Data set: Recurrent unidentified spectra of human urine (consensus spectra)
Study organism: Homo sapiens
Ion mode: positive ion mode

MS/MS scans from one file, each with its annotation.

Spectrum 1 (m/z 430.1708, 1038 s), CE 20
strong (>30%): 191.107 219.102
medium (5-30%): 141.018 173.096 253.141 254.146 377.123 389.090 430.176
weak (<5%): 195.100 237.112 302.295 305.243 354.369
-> C19H28NO10+; most likely C19H24O10 as [M+NH4]+. No structure assigned.
Chance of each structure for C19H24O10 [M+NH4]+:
- CC(Cc1ccc(C(C)C(=O)OC2OC(C(=O)O)C(O)C(O)C2O)cc1)C(=O)O, p=0.35
- CC(Cc1ccc(C(C)C(=O)O)cc1)C(=O)OC1OC(C(=O)O)C(O)C(O)C1O (in silico), p=0.04
- other, p=0.61
Peak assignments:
- 141.018: C6H5O4+
- 173.096: C12H13O+
- 191.107: C12H15O2+
- 219.102: C13H15O3+
- 377.123: C19H21O8+ (loss of 2 H2O + NH3)
- 430.176: C19H28NO10+ (precursor)

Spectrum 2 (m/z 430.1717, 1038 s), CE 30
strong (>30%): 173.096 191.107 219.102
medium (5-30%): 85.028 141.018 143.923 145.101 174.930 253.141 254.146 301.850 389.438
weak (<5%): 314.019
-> C19H28NO10+; most likely C19H24O10 as [M+NH4]+. No structure assigned.
Chance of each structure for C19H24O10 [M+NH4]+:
- CC(Cc1ccc(C(C)C(=O)OC2OC(C(=O)O)C(O)C(O)C2O)cc1)C(=O)O, p=0.35
- CC(Cc1ccc(C(C)C(=O)O)cc1)C(=O)OC1OC(C(=O)O)C(O)C(O)C1O (in silico), p=0.04
- other, p=0.61
Peak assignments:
- 85.028: C4H5O2+
- 141.018: C6H5O4+
- 145.101: C11H13+
- 173.096: C12H13O+
- 191.107: C12H15O2+
- 219.102: C13H15O3+

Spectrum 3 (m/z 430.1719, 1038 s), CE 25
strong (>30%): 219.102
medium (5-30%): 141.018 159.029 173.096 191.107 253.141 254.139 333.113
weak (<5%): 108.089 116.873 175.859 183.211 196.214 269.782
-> The ion is C19H28NO10+.
Peak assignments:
- 141.018: C6H5O4+
- 159.029: C6H7O5+
- 173.096: C12H13O+
- 191.107: C12H15O2+
- 219.102: C13H15O3+
- 254.139: C13H20NO4+

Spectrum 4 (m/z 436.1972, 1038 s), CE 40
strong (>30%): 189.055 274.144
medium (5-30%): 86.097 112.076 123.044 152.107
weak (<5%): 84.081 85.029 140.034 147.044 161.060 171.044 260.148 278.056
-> The ion is C22H30NO8+.
Peak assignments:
- 86.097: C5H12N+
- 112.076: C6H10NO+
- 123.044: C7H7O2+
- 152.107: C9H14NO+
- 161.060: C10H9O2+
- 189.055: C11H9O3+
- 274.144: C16H20NO3+

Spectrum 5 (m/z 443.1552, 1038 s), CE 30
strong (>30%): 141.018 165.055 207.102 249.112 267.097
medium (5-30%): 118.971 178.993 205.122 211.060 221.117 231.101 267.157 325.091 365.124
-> The ion is C20H27O11+.
Peak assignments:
- 141.018: C6H5O4+
- 165.055: C9H9O3+
- 205.122: C13H17O2+
- 207.102: C12H15O3+
- 211.060: C10H11O5+
- 221.117: C13H17O3+
- 231.101: C14H15O3+
- 249.112: C14H17O4+
- 325.091: C15H17O8+
- 365.124: C18H21O8+ (loss of C2H6O3)

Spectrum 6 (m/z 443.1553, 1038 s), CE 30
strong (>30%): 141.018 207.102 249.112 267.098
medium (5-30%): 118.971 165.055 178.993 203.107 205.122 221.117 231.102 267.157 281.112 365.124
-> The ion is C20H27O11+.
Peak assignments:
- 141.018: C6H5O4+
- 165.055: C9H9O3+
- 203.107: C13H15O2+
- 205.122: C13H17O2+
- 207.102: C12H15O3+
- 221.117: C13H17O3+
- 231.102: C14H15O3+
- 249.112: C14H17O4+
- 365.124: C18H21O8+ (loss of C2H6O3)

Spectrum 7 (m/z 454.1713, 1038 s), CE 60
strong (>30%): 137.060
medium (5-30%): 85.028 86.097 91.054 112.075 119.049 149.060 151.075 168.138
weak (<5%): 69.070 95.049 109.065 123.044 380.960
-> The ion is C21H28NO10+.
Peak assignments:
- 69.070: C5H9+
- 85.028: C4H5O2+
- 91.054: C7H7+
- 95.049: C6H7O+
- 109.065: C7H9O+
- 119.049: C8H7O+
- 137.060: C8H9O2+
- 149.060: C9H9O2+
- 151.075: C9H11O2+
- 168.138: C10H18NO+

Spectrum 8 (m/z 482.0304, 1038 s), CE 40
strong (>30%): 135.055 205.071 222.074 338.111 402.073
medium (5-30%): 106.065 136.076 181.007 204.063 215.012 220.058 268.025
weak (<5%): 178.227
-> C16H15F3N3O7S2+; most likely C16H14F3N3O7S2 as [M+H]+. No structure assigned.
Chance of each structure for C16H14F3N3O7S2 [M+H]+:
- Cc1c(OCC(F)(F)F)ccnc1CS(=O)(=O)c1nc2ccc(OS(=O)(=O)O)cc2[nH]1 (in silico), p=0.09
- Cc1c(OCC(F)(F)F)ccnc1CS(=O)(=O)c1nc2c(OS(=O)(=O)O)cccc2[nH]1 (in silico), p=0.03
- other, p=0.88
Peak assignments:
- 106.065: C7H8N+
- 135.055: C7H7N2O+
- 136.076: C8H10NO+
- 205.071: C8H13O6+
- 222.074: C9H11F3NO2+
- 402.073: C16H15F3N3O4S+ (loss of SO3)

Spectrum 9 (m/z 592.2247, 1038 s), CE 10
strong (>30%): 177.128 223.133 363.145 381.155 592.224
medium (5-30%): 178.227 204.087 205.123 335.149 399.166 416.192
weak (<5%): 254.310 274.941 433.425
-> The ion is C25H38NO15+.
Peak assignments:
- 177.128: C12H17O+
- 204.087: C8H14NO5+
- 205.123: C13H17O2+
- 223.133: C13H19O3+
- 335.149: C18H23O6+
- 363.145: C19H23O7+
- 381.155: C19H25O8+
- 399.166: C19H27O9+
- 416.192: C19H30NO9+
- 592.224: C25H38NO15+ (precursor)

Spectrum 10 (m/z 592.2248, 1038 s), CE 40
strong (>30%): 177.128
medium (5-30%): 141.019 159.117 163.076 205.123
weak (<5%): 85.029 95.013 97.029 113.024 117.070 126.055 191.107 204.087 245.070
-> C25H38NO15+; most likely C25H34O15 as [M+NH4]+. No structure assigned.
Peak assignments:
- 141.019: C6H5O4+
- 159.117: C12H15+
- 163.076: C10H11O2+
- 177.128: C12H17O+
- 205.123: C13H17O2+

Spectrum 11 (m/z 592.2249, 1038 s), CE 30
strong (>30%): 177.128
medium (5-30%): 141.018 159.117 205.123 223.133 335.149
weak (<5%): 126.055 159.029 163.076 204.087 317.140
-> C25H38NO15+; most likely C25H34O15 as [M+NH4]+. No structure assigned.
Peak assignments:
- 141.018: C6H5O4+
- 159.029: C6H7O5+
- 159.117: C12H15+
- 177.128: C12H17O+
- 205.123: C13H17O2+
- 223.133: C13H19O3+
- 335.149: C18H23O6+

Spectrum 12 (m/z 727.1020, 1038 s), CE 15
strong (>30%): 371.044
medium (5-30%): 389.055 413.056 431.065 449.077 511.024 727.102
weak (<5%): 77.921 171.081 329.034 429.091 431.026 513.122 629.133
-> C32H20FN8O10S+ fits the precursor and fragments; [M+H]+ of C32H19FN8O10S. Structure not assigned.

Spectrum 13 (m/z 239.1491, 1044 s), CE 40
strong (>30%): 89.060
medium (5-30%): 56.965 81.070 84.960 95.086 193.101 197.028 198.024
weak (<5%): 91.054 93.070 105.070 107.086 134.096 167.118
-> C10H23O6+; most likely C10H22O6 as [M+H]+. No structure assigned.
Chance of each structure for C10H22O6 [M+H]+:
- pentaethylene glycol, OCCOCCOCCOCCOCCO, p=0.43
- other, p=0.57
Peak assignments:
- 81.070: C6H9+
- 89.060: C4H9O2+
- 91.054: C7H7+
- 95.086: C7H11+
- 107.086: C8H11+

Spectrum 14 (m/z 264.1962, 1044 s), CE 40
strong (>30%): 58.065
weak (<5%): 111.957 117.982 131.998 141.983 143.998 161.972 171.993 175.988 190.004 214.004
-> C16H26NO2+; most likely C16H25NO2 as [M+H]+. No structure assigned.
Chance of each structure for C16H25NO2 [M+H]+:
- Tramadol, COc1cccc(C2(O)CCCCC2CN(C)C)c1, p=0.14
- Desvenlafaxine, CN(C)CC(c1ccc(O)cc1)C1(O)CCCCC1, p=0.05
- other, p=0.81
Peak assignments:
- 58.065: C3H8N+

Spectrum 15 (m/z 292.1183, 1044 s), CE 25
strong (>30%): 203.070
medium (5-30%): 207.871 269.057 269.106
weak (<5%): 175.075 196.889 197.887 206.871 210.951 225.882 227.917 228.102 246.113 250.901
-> The ion is C15H18NO5+.
Peak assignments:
- 203.070: C12H11O3+ (loss of C3H7NO2)

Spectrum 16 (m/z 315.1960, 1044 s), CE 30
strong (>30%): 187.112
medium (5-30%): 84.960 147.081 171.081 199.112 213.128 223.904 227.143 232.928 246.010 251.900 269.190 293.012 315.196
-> C20H27O3+; most likely C20H26O3 as [M+H]+. No structure assigned. Likely class: Prenol lipids.
Chance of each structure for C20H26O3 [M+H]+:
- CC(C)c1ccc2c(c1)C(=O)CC1C(C)(C(=O)O)CCCC21C, p=0.34
- CC(C)c1ccc2c(c1)C(=O)CC1C(C)(OC=O)CCCC21C, p=0.04
- other, p=0.62
Peak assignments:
- 147.081: C10H11O+
- 171.081: C12H11O+
- 187.112: C13H15O+
- 199.112: C14H15O+
- 213.128: C15H17O+
- 227.143: C16H19O+ (loss of C4H8O2)
- 269.190: C19H25O+ (loss of CH2O2)
- 315.196: C20H27O3+ (precursor)

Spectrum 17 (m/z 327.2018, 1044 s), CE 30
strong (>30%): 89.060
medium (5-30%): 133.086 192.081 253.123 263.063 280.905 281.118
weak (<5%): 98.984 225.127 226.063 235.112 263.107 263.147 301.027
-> Best structure, with high confidence: heptaethylene glycol, OCCOCCOCCOCCOCCOCCOCCO (C14H30O8, [M+H]+).
Chance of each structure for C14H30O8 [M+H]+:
- heptaethylene glycol, OCCOCCOCCOCCOCCOCCOCCO, p=1.00
- other, p=0.00
Peak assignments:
- 89.060: C4H9O2+ (*CCOCCO)
- 133.086: C6H13O3+ (*CCOCCOCCO)

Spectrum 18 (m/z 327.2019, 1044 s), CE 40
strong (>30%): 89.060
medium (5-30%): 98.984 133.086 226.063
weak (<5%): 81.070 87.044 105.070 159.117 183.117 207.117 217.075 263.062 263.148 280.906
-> Best structure, with high confidence: heptaethylene glycol, OCCOCCOCCOCCOCCOCCOCCO (C14H30O8, [M+H]+).
Chance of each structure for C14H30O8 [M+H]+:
- heptaethylene glycol, OCCOCCOCCOCCOCCOCCOCCO, p=0.93
- other, p=0.07
Peak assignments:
- 89.060: C4H9O2+ (*CCOCCO)
- 133.086: C6H13O3+ (*CCOCCOCCO)

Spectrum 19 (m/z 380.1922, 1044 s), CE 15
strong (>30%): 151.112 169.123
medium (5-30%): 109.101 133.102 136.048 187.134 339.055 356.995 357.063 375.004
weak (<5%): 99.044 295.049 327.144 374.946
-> C16H30NO9+; most likely C16H26O9 as [M+NH4]+. No structure assigned.
Peak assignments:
- 109.101: C8H13+
- 133.102: C10H13+
- 151.112: C10H15O+
- 169.123: C10H17O2+
- 187.134: C10H19O3+

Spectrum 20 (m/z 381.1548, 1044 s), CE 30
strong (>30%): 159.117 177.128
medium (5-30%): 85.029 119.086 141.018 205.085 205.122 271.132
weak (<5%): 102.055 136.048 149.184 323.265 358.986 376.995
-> The ion is C19H25O8+.
Peak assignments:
- 85.029: C4H5O2+
- 119.086: C9H11+
- 141.018: C6H5O4+
- 159.117: C12H15+
- 177.128: C12H17O+
- 205.122: C13H17O2+
- 271.132: C17H19O3+

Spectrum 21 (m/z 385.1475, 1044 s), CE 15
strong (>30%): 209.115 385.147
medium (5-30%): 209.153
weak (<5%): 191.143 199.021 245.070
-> C16H26NaO9+; most likely C16H26O9 as [M+Na]+. No structure assigned.
Peak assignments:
- 191.143: C13H19O+
- 209.115: C10H18NaO3+
- 209.153: C13H21O2+
- 385.147: C16H26NaO9+ (precursor)

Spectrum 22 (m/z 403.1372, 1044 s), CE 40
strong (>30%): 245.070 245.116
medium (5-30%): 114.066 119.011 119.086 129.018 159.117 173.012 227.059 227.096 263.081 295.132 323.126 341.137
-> The ion is C19H24NaO8+. This ion alone may not settle the call.
Peak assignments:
- 119.011: C5H4NaO2+
- 119.086: C9H11+
- 129.018: C5H5O4+
- 159.117: C12H15+
- 245.116: C13H18NaO3+
- 295.132: C17H20NaO3+
- 323.126: C18H20NaO4+ (loss of CH4O4)
- 341.137: C18H22NaO5+ (loss of CH2O3)

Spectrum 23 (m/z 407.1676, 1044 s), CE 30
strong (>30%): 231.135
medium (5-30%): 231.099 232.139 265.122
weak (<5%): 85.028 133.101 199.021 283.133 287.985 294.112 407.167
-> C19H28NaO8+; most likely C19H28O8 as [M+Na]+. No structure assigned.
Peak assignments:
- 199.021: C6H8NaO6+
- 231.099: C12H16NaO3+
- 231.135: C13H20NaO2+
- 265.122: C18H17O2+
- 283.133: C18H19O3+
- 407.167: C19H28NaO8+ (precursor)

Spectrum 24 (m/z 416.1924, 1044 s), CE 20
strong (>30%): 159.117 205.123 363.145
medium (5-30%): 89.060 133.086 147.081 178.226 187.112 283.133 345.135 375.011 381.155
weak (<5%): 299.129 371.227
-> C19H30NO9+; most likely C19H26O9 as [M+NH4]+. No structure assigned.
Peak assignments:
- 89.060: C4H9O2+
- 133.086: C6H13O3+
- 147.081: C10H11O+
- 159.117: C12H15+
- 187.112: C13H15O+
- 205.123: C13H17O2+
- 283.133: C18H19O3+
- 363.145: C19H23O7+ (loss of 2 H2O + NH3)
- 381.155: C19H25O8+ (loss of H2O + NH3)

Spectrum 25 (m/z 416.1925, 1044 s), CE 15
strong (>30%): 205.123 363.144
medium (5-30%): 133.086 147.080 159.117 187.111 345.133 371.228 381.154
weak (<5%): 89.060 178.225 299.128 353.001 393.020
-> C19H30NO9+; most likely C19H26O9 as [M+NH4]+. No structure assigned.
Peak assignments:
- 89.060: C4H9O2+
- 133.086: C6H13O3+
- 147.080: C10H11O+
- 159.117: C12H15+
- 187.111: C13H15O+
- 205.123: C13H17O2+
- 345.133: C19H21O6+ (loss of H9NO3)
- 363.144: C19H23O7+ (loss of 2 H2O + NH3)
- 381.154: C19H25O8+ (loss of H2O + NH3)

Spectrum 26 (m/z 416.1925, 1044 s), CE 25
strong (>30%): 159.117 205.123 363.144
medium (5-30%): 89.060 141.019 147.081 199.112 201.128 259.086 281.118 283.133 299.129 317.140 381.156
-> C19H30NO9+; most likely C19H26O9 as [M+NH4]+. No structure assigned.
Peak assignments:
- 89.060: C4H9O2+
- 141.019: C6H5O4+
- 147.081: C10H11O+
- 159.117: C12H15+
- 199.112: C14H15O+
- 201.128: C14H17O+
- 205.123: C13H17O2+
- 281.118: C18H17O3+
- 283.133: C18H19O3+
- 299.129: C18H19O4+
- 317.140: C18H21O5+ (loss of CH9NO4)
- 363.144: C19H23O7+ (loss of 2 H2O + NH3)
- 381.156: C19H25O8+ (loss of H2O + NH3)

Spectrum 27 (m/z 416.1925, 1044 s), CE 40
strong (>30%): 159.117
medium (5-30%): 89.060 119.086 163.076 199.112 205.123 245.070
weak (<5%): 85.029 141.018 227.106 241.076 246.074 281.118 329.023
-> C19H30NO9+; most likely C19H26O9 as [M+NH4]+. No structure assigned.
Peak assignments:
- 85.029: C4H5O2+
- 89.060: C4H9O2+
- 119.086: C9H11+
- 159.117: C12H15+
- 163.076: C10H11O2+
- 199.112: C14H15O+
- 205.123: C13H17O2+

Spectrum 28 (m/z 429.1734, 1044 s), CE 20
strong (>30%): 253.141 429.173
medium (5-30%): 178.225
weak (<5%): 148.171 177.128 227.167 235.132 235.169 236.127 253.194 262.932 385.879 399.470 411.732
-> C18H30NaO10+; most likely C18H30O10 as [M+Na]+. No structure assigned.
Peak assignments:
- 253.141: C12H22NaO4+
- 429.173: C18H30NaO10+ (precursor)

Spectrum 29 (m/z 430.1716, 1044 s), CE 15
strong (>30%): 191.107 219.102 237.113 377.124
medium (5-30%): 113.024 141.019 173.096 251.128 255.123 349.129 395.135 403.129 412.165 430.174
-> C19H28NO10+; most likely C19H24O10 as [M+NH4]+. No structure assigned.
Peak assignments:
- 113.024: C5H5O3+
- 141.019: C6H5O4+
- 173.096: C12H13O+
- 191.107: C12H15O2+
- 219.102: C13H15O3+
- 237.113: C13H17O4+
- 251.128: C14H19O4+
- 255.123: C13H19O5+
- 349.129: C18H21O7+ (loss of CH7NO3)
- 377.124: C19H21O8+ (loss of 2 H2O + NH3)
- 395.135: C19H23O9+ (loss of H2O + NH3)
- 430.174: C19H28NO10+ (precursor)

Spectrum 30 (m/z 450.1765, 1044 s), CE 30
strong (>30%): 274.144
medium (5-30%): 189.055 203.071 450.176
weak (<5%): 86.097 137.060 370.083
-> C22H28NO9+; most likely C22H27NO9 as [M+H]+. No structure assigned. Likely class: Organooxygen compounds.
Chance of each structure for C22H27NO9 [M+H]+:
- O=C(O)C1OC(Oc2cc(C=CC=CC(=O)N3CCCCC3)ccc2O)C(O)C(O)C1O, p=0.13
- O=C(O)C1OC(Oc2ccc(C=CC=CC(=O)N3CCCCC3)cc2O)C(O)C(O)C1O (in silico), p=0.12
- other, p=0.75
Peak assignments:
- 189.055: C11H9O3+
- 203.071: C12H11O3+
- 274.144: C16H20NO3+
- 450.176: C22H28NO9+ (precursor)
